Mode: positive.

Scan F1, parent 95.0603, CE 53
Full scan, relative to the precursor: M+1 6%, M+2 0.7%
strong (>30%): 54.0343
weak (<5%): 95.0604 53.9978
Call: Composition C5H7N2+; not identified further. RT = 1336 s.
Assigned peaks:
  m/z 95.0604 C5H7N2+ precursor
  m/z 54.0343 C3H4N+ (C2H3N lost)

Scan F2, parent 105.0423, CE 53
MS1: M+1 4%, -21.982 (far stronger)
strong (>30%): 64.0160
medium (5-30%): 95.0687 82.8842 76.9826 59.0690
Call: Composition C4H6N2Na+; not identified further. Another ion of the same compound would help confirm this. RT = 1337 s.
Assigned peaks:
  m/z 64.0160 C2H3NNa+ (C2H3N lost)

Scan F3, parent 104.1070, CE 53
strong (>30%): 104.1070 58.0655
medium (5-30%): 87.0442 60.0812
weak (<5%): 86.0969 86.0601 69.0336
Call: Composition C5H14NO+; not identified further. Likely class: Organonitrogen compounds. RT = 1337 s.
Assigned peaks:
  m/z 104.1070 C5H14NO+ precursor
  m/z 60.0812 C3H10N+ (C2H4O lost)
  m/z 58.0655 C3H8N+ (C2H6O lost)

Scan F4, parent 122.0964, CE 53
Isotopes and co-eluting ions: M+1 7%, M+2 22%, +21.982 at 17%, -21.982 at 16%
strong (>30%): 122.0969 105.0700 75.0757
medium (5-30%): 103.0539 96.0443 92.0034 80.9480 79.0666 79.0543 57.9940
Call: Composition C8H12N+; not identified further. RT = 1340 s.
Assigned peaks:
  m/z 122.0969 C8H12N+ precursor
  m/z 105.0700 C8H9+ (NH3 lost)
  m/z 79.0543 C6H7+ (C2H5N lost)

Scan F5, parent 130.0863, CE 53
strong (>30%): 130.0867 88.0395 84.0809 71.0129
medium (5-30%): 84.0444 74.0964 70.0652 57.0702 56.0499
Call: Ion C6H12NO2+, likely [M+H]+ of C6H11NO2; structure open. Likely class: Carboxylic acids and derivatives. RT = 1343 s.
Assigned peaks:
  m/z 130.0867 C6H12NO2+ precursor
  m/z 88.0395 C3H6NO2+ (C3H6 lost)
  m/z 84.0809 C5H10N+ (CH2O2 lost)
  m/z 84.0444 C4H6NO+ (C2H6O lost)
  m/z 74.0964 C4H12N+ (C2O2 lost)
  m/z 71.0129 C3H3O2+ (C3H9N lost)
  m/z 70.0652 C4H8N+ (C2H4O2 lost)
  m/z 57.0702 C4H9+ (C2H3NO2 lost)
  m/z 56.0499 C3H6N+ (C3H6O2 lost)
Chance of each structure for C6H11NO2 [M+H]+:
  34% Pipecolic acid, O=C(O)C1CCCCN1
  4% 2-iminohexanoic acid, CCCCC(=N)C(=O)O
  62% other

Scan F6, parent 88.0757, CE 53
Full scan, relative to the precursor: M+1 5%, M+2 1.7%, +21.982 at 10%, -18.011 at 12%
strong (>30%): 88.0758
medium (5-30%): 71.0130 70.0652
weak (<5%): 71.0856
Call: Ion C4H10NO+, likely [M+H]+ of C4H9NO; structure open. RT = 1343 s.
Assigned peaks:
  m/z 88.0758 C4H10NO+ precursor
  m/z 70.0652 C4H8N+ (H2O lost)
Chance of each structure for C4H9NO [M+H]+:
  32% 2-(1-Aziridinyl)ethanol, OCCN1CC1
  6% pyrrolidin-3-ol, OC1CCNC1
  5% 3-aminobutan-2-one, CC(=O)C(C)N
  57% other

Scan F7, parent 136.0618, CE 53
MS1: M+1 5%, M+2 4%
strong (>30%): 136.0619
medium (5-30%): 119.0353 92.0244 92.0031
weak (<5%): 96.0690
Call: Composition C5H6N5+; not identified further. Likely class: Imidazopyrimidines. RT = 1343 s.
Assigned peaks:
  m/z 136.0619 C5H6N5+ precursor
  m/z 119.0353 C5H3N4+ (NH3 lost)
  m/z 92.0244 C4H2N3+ (CH4N2 lost)

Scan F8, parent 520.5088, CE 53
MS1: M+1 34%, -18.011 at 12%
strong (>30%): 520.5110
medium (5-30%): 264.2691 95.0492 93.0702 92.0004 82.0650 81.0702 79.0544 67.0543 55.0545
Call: Level 3: Cer 18:1;O2/16:0 | C34H67NO3 | [M+H-H2O]+. Double-bond positions are not determined. RT = 1343 s.
Assigned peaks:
  m/z 520.5110 C34H66NO2+ precursor
  m/z 264.2691 C18H34N+
  m/z 95.0492 C6H7O+
  m/z 93.0702 C7H9+
  m/z 82.0650 C5H8N+
  m/z 81.0702 C6H9+
  m/z 79.0544 C6H7+
  m/z 67.0543 C5H7+
  m/z 55.0545 C4H7+

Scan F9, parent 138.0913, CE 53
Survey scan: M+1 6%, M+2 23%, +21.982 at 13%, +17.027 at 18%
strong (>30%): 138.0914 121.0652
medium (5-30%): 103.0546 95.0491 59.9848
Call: Composition C8H12NO+; not identified further. RT = 1343 s.
Assigned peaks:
  m/z 138.0914 C8H12NO+ precursor
  m/z 121.0652 C8H9O+ (NH3 lost)
  m/z 103.0546 C8H7+ (H2O + NH3 lost)
  m/z 95.0491 C6H7O+ (C2H5N lost)

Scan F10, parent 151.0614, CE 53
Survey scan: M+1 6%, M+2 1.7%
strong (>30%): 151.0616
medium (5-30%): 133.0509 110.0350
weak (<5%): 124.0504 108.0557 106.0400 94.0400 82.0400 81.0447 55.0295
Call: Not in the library, but it fragments like Hypoxanthine (O=c1[nH]cnc2[nH]cnc12) offset by +14.0157 = +CH2. That gives C6H6N4O ([M+H]+). The link is tentative. RT = 1349 s.
Assigned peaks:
  m/z 151.0616 C6H7N4O+ precursor
  m/z 133.0509 C6H5N4+ (H2O lost)
  m/z 124.0504 C5H6N3O+ (HCN lost)
  m/z 110.0350 C4H4N3O+ (C2H3N lost)
  m/z 108.0557 C5H6N3+ (HNCO lost)
  m/z 106.0400 C5H4N3+ (CH3NO lost)
  m/z 94.0400 C4H4N3+ (C2H3NO lost)
  m/z 82.0400 C3H4N3+ (C3H3NO lost)
  m/z 81.0447 C4H5N2+ (C2H2N2O lost)
  m/z 55.0295 C2H3N2+ (C4H4N2O lost)

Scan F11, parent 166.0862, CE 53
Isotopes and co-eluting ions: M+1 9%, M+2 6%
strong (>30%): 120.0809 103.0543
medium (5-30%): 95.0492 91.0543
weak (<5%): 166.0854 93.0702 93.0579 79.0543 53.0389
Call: Phenylalanine, C9H11NO2, [M+H]+, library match (level 2). SMILES C(=O)(O)C(N)Cc1ccccc1. Class: Carboxylic acids and derivatives. RT = 1349 s.
Assigned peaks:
  m/z 166.0854 C9H12NO2+ precursor
  m/z 120.0809 C8H10N+ phenylalanine immonium
  m/z 103.0543 C8H7+ (CH5NO2 lost)
  m/z 95.0492 C6H7O+ (C3H5NO lost)
  m/z 93.0702 C7H9+ (piece *Cc1ccccc1)
  m/z 91.0543 C7H7+ benzyl/tropylium
  m/z 79.0543 C6H7+ (piece *c1ccccc1)
  m/z 53.0389 C4H5+

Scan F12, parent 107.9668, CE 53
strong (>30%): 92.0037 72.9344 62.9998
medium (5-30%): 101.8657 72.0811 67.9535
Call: Unassigned. RT = 1349 s

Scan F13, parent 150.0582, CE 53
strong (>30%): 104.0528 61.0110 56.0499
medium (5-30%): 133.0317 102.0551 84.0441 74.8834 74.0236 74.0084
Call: [M+H]+ of Methionine (C5H11NO2S); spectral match. CSCCC(N)C(=O)O Isomers are not excluded. Compound class: Organic acids and derivatives > Carboxylic acids and derivatives. RT = 1352 s.
Assigned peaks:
  m/z 133.0317 C5H9O2S+ (NH3 lost)
  m/z 104.0528 C4H10NS+ (CH2O2 lost)
  m/z 102.0551 C4H8NO2+ (CH4S lost)
  m/z 61.0110 C2H5S+ (C3H7NO2 lost)
  m/z 56.0499 C3H6N+ (C2H6O2S lost)

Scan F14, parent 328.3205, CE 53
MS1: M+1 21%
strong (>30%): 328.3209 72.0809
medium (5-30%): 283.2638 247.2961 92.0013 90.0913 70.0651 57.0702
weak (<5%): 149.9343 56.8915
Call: Ion C20H42NO2+, likely [M+H]+ of C20H41NO2; structure open. Likely class: Fatty Acyls. RT = 1353 s.
Assigned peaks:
  m/z 328.3209 C20H42NO2+ precursor
  m/z 283.2638 C18H35O2+ (C2H7N lost)
  m/z 90.0913 C4H12NO+
  m/z 72.0809 C4H10N+
  m/z 70.0651 C4H8N+
  m/z 57.0702 C4H9+
Chance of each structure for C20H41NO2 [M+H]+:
  16% 2-(dimethylamino)ethyl hexadecanoate, CCCCCCCCCCCCCCCC(=O)OCCN(C)C
  9% 1-(dimethylamino)ethyl hexadecanoate, CCCCCCCCCCCCCCCC(=O)OC(C)N(C)C
  75% other

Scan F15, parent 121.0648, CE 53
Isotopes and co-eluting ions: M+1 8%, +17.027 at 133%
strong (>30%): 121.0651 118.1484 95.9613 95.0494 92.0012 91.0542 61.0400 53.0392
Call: Composition C8H9O+; not identified further. RT = 1353 s.
Assigned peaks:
  m/z 121.0651 C8H9O+ precursor
  m/z 95.0494 C6H7O+ (C2H2 lost)
  m/z 91.0542 C7H7+ (CH2O lost)
  m/z 53.0392 C4H5+ (C4H4O lost)

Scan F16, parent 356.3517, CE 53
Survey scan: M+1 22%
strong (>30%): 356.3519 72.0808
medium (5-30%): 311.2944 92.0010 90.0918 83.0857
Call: Ion C22H46NO2+, likely [M+H]+ of C22H45NO2; structure open. Likely class: Fatty Acyls. RT = 1356 s.
Assigned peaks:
  m/z 356.3519 C22H46NO2+ precursor
  m/z 311.2944 C20H39O2+ (C2H7N lost)
  m/z 90.0918 C4H12NO+
  m/z 83.0857 C6H11+
  m/z 72.0808 C4H10N+
Chance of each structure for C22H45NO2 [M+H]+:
  22% 2-(dimethylamino)ethyl octadecanoate, CCCCCCCCCCCCCCCCCC(=O)OCCN(C)C
  10% 1-(dimethylamino)ethyl octadecanoate, CCCCCCCCCCCCCCCCCC(=O)OC(C)N(C)C
  68% other

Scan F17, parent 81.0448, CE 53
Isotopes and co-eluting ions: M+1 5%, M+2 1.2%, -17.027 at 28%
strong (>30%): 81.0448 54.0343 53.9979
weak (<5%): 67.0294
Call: Ion C4H5N2+, likely [M+H]+ of C4H4N2; structure open. RT = 1359 s.
Assigned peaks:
  m/z 81.0448 C4H5N2+ precursor
  m/z 54.0343 C3H4N+ (HCN lost)
Chance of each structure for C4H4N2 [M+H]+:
  30% Pyrimidine, c1cncnc1
  17% Pyrazine, c1cnccn1
  9% Succinonitrile, N#CCCC#N
  8% Pyridazine, c1ccnnc1
  6% cyclobut-3-ene-1,2-diimine, N=c1ccc1=N
  30% other

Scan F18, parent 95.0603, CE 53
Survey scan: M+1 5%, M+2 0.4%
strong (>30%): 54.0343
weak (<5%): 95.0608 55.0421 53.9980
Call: Composition C5H7N2+; not identified further. RT = 1359 s.
Assigned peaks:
  m/z 95.0608 C5H7N2+ precursor
  m/z 54.0343 C3H4N+ (C2H3N lost)

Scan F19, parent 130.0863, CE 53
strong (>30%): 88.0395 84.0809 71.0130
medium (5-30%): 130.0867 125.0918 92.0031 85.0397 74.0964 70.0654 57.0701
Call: Ion C6H12NO2+, likely [M+H]+ of C6H11NO2; structure open. RT = 1365 s.
Assigned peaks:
  m/z 130.0867 C6H12NO2+ precursor
  m/z 88.0395 C3H6NO2+ (C3H6 lost)
  m/z 84.0809 C5H10N+ (CH2O2 lost)
  m/z 74.0964 C4H12N+ (C2O2 lost)
  m/z 71.0130 C3H3O2+ (C3H9N lost)
  m/z 70.0654 C4H8N+ (C2H4O2 lost)
  m/z 57.0701 C4H9+ (C2H3NO2 lost)
Chance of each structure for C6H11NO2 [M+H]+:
  9% CC(C)NC(=O)C=CO (in silico)
  3% 3-propoxyprop-2-enamide, CCCOC=CC(N)=O
  3% 3-hydroxy-N-propylprop-2-enamide, CCCNC(=O)C=CO
  85% other

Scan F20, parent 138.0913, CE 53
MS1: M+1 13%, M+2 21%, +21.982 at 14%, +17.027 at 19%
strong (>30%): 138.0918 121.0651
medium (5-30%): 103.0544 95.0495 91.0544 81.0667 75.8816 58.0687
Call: Composition C8H12NO+; not identified further. Likely class: Benzene and substituted derivatives. RT = 1366 s.
Assigned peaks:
  m/z 138.0918 C8H12NO+ precursor
  m/z 121.0651 C8H9O+ (NH3 lost)
  m/z 103.0544 C8H7+ (H2O + NH3 lost)
  m/z 95.0495 C6H7O+ (C2H5N lost)
  m/z 91.0544 C7H7+ (CH5NO lost)

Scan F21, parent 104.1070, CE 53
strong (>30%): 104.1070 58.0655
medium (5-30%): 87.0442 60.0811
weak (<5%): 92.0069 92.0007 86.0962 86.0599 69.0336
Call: Composition C5H14NO+; not identified further. Likely class: Organonitrogen compounds. RT = 1366 s.
Assigned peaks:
  m/z 104.1070 C5H14NO+ precursor
  m/z 60.0811 C3H10N+ (C2H4O lost)
  m/z 58.0655 C3H8N+ (C2H6O lost)

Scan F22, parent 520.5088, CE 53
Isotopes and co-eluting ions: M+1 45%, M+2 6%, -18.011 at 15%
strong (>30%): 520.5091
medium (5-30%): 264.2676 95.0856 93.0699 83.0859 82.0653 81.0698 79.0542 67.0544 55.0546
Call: Cer 18:1;O2/16:0, C34H67NO3, [M+H-H2O]+; ceramide by its class-specific fragments. Double-bond positions are not determined. RT = 1366 s.
Assigned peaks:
  m/z 520.5091 C34H66NO2+ precursor
  m/z 95.0856 C7H11+
  m/z 93.0699 C7H9+
  m/z 83.0859 C6H11+
  m/z 82.0653 C5H8N+
  m/z 81.0698 C6H9+
  m/z 79.0542 C6H7+
  m/z 67.0544 C5H7+
  m/z 55.0546 C4H7+

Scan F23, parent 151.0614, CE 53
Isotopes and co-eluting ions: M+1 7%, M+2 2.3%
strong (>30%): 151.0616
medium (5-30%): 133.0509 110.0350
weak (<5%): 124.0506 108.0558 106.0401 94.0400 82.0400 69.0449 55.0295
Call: Level 3: related to the [M+H]+ ion of Hypoxanthine, O=c1[nH]cnc2[nH]cnc12, with +CH2 (+14.0157 Da). Formula C6H6N4O, [M+H]+. The formula is firmer than the structure. RT = 1372 s.
Assigned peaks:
  m/z 151.0616 C6H7N4O+ precursor
  m/z 133.0509 C6H5N4+ (H2O lost)
  m/z 124.0506 C5H6N3O+ (HCN lost)
  m/z 110.0350 C4H4N3O+ (C2H3N lost)
  m/z 108.0558 C5H6N3+ (HNCO lost)
  m/z 106.0401 C5H4N3+ (CH3NO lost)
  m/z 94.0400 C4H4N3+ (C2H3NO lost)
  m/z 82.0400 C3H4N3+ (C3H3NO lost)
  m/z 69.0449 C3H5N2+ (C3H2N2O lost)
  m/z 55.0295 C2H3N2+ (C4H4N2O lost)

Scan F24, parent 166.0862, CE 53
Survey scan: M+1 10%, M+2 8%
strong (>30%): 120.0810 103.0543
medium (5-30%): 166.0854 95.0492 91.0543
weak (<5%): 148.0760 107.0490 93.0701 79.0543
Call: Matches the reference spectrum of Phenylalanine. Formula C9H11NO2, ion [M+H]+, structure NC(Cc1ccccc1)C(=O)O. (Organic acids and derivatives > Carboxylic acids and derivatives). RT = 1372 s.
Assigned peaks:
  m/z 166.0854 C9H12NO2+ precursor
  m/z 120.0810 C8H10N+ phenylalanine immonium
  m/z 107.0490 C7H7O+ (C2H5NO lost)
  m/z 103.0543 C8H7+ (CH5NO2 lost)
  m/z 95.0492 C6H7O+ (C3H5NO lost)
  m/z 93.0701 C7H9+ (piece *Cc1ccccc1)
  m/z 91.0543 C7H7+ benzyl/tropylium
  m/z 79.0543 C6H7+ (piece *c1ccccc1)

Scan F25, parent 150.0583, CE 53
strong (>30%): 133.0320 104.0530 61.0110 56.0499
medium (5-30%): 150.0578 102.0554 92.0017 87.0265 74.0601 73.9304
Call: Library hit: Methionine; C5H11NO2S; [M+H]+; CSCCC(N)C(=O)O. No standard was run, so an isomer is possible. Compound class: Organic acids and derivatives / Carboxylic acids and derivatives. RT = 1375 s.
Assigned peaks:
  m/z 150.0578 C5H12NO2S+ precursor
  m/z 133.0320 C5H9O2S+ (NH3 lost)
  m/z 104.0530 C4H10NS+ (CH2O2 lost)
  m/z 102.0554 C4H8NO2+ (CH4S lost)
  m/z 87.0265 C4H7S+ (CH5NO2 lost)
  m/z 61.0110 C2H5S+ (C3H7NO2 lost)
  m/z 56.0499 C3H6N+ (C2H6O2S lost)

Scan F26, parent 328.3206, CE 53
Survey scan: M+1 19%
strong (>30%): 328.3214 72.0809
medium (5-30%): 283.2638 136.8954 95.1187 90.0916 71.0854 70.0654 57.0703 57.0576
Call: Ion C20H42NO2+, likely [M+H]+ of C20H41NO2; structure open. Likely class: Fatty Acyls. RT = 1375 s.
Assigned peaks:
  m/z 328.3214 C20H42NO2+ precursor
  m/z 283.2638 C18H35O2+ (C2H7N lost)
  m/z 90.0916 C4H12NO+
  m/z 72.0809 C4H10N+
  m/z 71.0854 C5H11+
  m/z 70.0654 C4H8N+
  m/z 57.0703 C4H9+
Chance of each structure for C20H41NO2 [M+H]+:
  16% 2-(dimethylamino)ethyl hexadecanoate, CCCCCCCCCCCCCCCC(=O)OCCN(C)C
  9% 1-(dimethylamino)ethyl hexadecanoate, CCCCCCCCCCCCCCCC(=O)OC(C)N(C)C
  75% other

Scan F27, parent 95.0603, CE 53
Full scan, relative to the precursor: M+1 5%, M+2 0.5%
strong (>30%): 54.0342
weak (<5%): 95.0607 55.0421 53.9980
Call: Composition C5H7N2+; not identified further. RT = 1381 s.
Assigned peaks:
  m/z 95.0607 C5H7N2+ precursor
  m/z 54.0342 C3H4N+ (C2H3N lost)

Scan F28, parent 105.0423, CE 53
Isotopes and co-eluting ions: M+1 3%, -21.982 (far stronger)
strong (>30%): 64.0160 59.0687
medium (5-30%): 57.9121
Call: Composition C4H6N2Na+; not identified further. Another ion of the same compound would help confirm this. RT = 1381 s.
Assigned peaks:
  m/z 64.0160 C2H3NNa+ (C2H3N lost)

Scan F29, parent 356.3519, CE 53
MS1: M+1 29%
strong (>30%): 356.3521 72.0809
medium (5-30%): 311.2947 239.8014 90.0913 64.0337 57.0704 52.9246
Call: Ion C22H46NO2+, likely [M+H]+ of C22H45NO2; structure open. Likely class: Fatty Acyls. RT = 1382 s.
Assigned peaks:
  m/z 356.3521 C22H46NO2+ precursor
  m/z 311.2947 C20H39O2+ (C2H7N lost)
  m/z 90.0913 C4H12NO+
  m/z 72.0809 C4H10N+
  m/z 57.0704 C4H9+
Chance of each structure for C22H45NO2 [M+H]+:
  28% 2-(dimethylamino)ethyl octadecanoate, CCCCCCCCCCCCCCCCCC(=O)OCCN(C)C
  4% 1-(dimethylamino)ethyl octadecanoate, CCCCCCCCCCCCCCCCCC(=O)OC(C)N(C)C
  68% other

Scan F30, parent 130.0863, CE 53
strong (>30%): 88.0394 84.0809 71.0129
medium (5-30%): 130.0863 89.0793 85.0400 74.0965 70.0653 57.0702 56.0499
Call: Ion C6H12NO2+, likely [M+H]+ of C6H11NO2; structure open. Likely class: Carboxylic acids and derivatives. RT = 1388 s.
Assigned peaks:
  m/z 130.0863 C6H12NO2+ precursor
  m/z 88.0394 C3H6NO2+ (C3H6 lost)
  m/z 84.0809 C5H10N+ (CH2O2 lost)
  m/z 74.0965 C4H12N+ (C2O2 lost)
  m/z 71.0129 C3H3O2+ (C3H9N lost)
  m/z 70.0653 C4H8N+ (C2H4O2 lost)
  m/z 57.0702 C4H9+ (C2H3NO2 lost)
  m/z 56.0499 C3H6N+ (C3H6O2 lost)
Chance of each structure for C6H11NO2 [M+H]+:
  33% Pipecolic acid, O=C(O)C1CCCCN1
  4% 2-iminohexanoic acid, CCCCC(=N)C(=O)O
  63% other

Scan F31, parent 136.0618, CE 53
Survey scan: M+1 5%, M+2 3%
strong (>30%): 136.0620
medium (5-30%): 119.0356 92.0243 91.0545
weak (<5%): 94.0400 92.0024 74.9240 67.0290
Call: Composition C5H6N5+; not identified further. Likely class: Imidazopyrimidines. RT = 1388 s.
Assigned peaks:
  m/z 136.0620 C5H6N5+ precursor
  m/z 119.0356 C5H3N4+ (NH3 lost)
  m/z 94.0400 C4H4N3+ (CH2N2 lost)
  m/z 92.0243 C4H2N3+ (CH4N2 lost)
  m/z 67.0290 C3H3N2+ (C2H3N3 lost)

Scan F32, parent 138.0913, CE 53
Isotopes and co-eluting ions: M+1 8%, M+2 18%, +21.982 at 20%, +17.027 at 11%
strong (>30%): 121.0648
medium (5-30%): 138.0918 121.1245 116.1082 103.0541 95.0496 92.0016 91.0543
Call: Composition C8H12NO+; not identified further. Likely class: Benzene and substituted derivatives. RT = 1388 s.
Assigned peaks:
  m/z 138.0918 C8H12NO+ precursor
  m/z 121.0648 C8H9O+ (NH3 lost)
  m/z 103.0541 C8H7+ (H2O + NH3 lost)
  m/z 95.0496 C6H7O+ (C2H5N lost)
  m/z 91.0543 C7H7+ (CH5NO lost)

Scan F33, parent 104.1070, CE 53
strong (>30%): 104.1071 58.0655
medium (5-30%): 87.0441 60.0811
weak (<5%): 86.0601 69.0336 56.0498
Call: Composition C5H14NO+; not identified further. Likely class: Organonitrogen compounds. RT = 1388 s.
Assigned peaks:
  m/z 104.1071 C5H14NO+ precursor
  m/z 60.0811 C3H10N+ (C2H4O lost)
  m/z 58.0655 C3H8N+ (C2H6O lost)

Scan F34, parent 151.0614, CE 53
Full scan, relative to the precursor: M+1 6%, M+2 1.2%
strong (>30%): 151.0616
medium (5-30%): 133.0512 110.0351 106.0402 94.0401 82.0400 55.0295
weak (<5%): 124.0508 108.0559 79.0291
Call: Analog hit: Hypoxanthine | O=c1[nH]cnc2[nH]cnc12 | [M+H]+ | delta +14.0157 | +CH2. Likely C6H6N4O, observed as [M+H]+. The scaffold is a hypothesis. RT = 1394 s.
Assigned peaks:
  m/z 151.0616 C6H7N4O+ precursor
  m/z 133.0512 C6H5N4+ (H2O lost)
  m/z 124.0508 C5H6N3O+ (HCN lost)
  m/z 110.0351 C4H4N3O+ (C2H3N lost)
  m/z 108.0559 C5H6N3+ (HNCO lost)
  m/z 106.0402 C5H4N3+ (CH3NO lost)
  m/z 94.0401 C4H4N3+ (C2H3NO lost)
  m/z 82.0400 C3H4N3+ (C3H3NO lost)
  m/z 79.0291 C4H3N2+ (C2H4N2O lost)
  m/z 55.0295 C2H3N2+ (C4H4N2O lost)

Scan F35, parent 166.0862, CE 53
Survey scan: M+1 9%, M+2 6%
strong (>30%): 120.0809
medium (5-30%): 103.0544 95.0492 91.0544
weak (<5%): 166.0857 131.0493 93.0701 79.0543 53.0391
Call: Neutral formula C9H11NO2 ([M+H]+); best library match Phenylalanine, SMILES C(N)(Cc1ccccc1)C(=O)O. (Carboxylic acids and derivatives). RT = 1394 s.
Assigned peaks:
  m/z 166.0857 C9H12NO2+ precursor
  m/z 120.0809 C8H10N+ phenylalanine immonium
  m/z 103.0544 C8H7+ (CH5NO2 lost)
  m/z 95.0492 C6H7O+ (C3H5NO lost)
  m/z 93.0701 C7H9+ (piece *Cc1ccccc1)
  m/z 91.0544 C7H7+ benzyl/tropylium
  m/z 79.0543 C6H7+ (piece *c1ccccc1)
  m/z 53.0391 C4H5+

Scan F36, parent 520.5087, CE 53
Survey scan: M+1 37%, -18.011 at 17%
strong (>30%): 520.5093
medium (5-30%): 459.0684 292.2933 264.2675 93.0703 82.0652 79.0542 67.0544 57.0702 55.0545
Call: Fragments are those of a ceramide. Mass fits Cer 18:1;O2/16:0, C34H67NO3, as [M+H-H2O]+. Double-bond positions are not determined. RT = 1395 s.
Assigned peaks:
  m/z 520.5093 C34H66NO2+ precursor
  m/z 93.0703 C7H9+
  m/z 82.0652 C5H8N+
  m/z 79.0542 C6H7+
  m/z 67.0544 C5H7+
  m/z 57.0702 C4H9+
  m/z 55.0545 C4H7+

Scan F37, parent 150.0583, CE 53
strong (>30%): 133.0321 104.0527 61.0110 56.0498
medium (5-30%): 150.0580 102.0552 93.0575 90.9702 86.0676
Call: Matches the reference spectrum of Methionine. Formula C5H11NO2S, ion [M+H]+, structure CSCCC(N)C(=O)O. Compound class: Organic acids and derivatives / Carboxylic acids and derivatives. RT = 1397 s.
Assigned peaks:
  m/z 150.0580 C5H12NO2S+ precursor
  m/z 133.0321 C5H9O2S+ (NH3 lost)
  m/z 104.0527 C4H10NS+ (CH2O2 lost)
  m/z 102.0552 C4H8NO2+ (CH4S lost)
  m/z 61.0110 C2H5S+ (C3H7NO2 lost)
  m/z 56.0498 C3H6N+ (C2H6O2S lost)

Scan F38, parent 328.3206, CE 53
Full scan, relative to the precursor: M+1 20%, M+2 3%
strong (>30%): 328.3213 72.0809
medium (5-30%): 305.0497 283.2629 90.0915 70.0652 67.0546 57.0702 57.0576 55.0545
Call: Ion C20H42NO2+, likely [M+H]+ of C20H41NO2; structure open. Likely class: Fatty Acyls. RT = 1398 s.
Assigned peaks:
  m/z 328.3213 C20H42NO2+ precursor
  m/z 283.2629 C18H35O2+ (C2H7N lost)
  m/z 90.0915 C4H12NO+
  m/z 72.0809 C4H10N+
  m/z 70.0652 C4H8N+
  m/z 67.0546 C5H7+
  m/z 57.0702 C4H9+
  m/z 55.0545 C4H7+
Chance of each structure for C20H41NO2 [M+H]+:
  16% 2-(dimethylamino)ethyl hexadecanoate, CCCCCCCCCCCCCCCC(=O)OCCN(C)C
  9% 1-(dimethylamino)ethyl hexadecanoate, CCCCCCCCCCCCCCCC(=O)OC(C)N(C)C
  75% other

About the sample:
Organism or sample type: Mus musculus
Instrument: Thermo Q Exactive Orbitrap
Dose: 3 µg per mouse
Time: 4 h after injection
Treatment: intracerebroventricular leptin
Material: duodenum intestinal content
Run details: treatment group: Leptin; chromatography: HILIC; Merck SeQuant ZIC-HILIC (150 x 2.1 mm, 5 µm)
Study: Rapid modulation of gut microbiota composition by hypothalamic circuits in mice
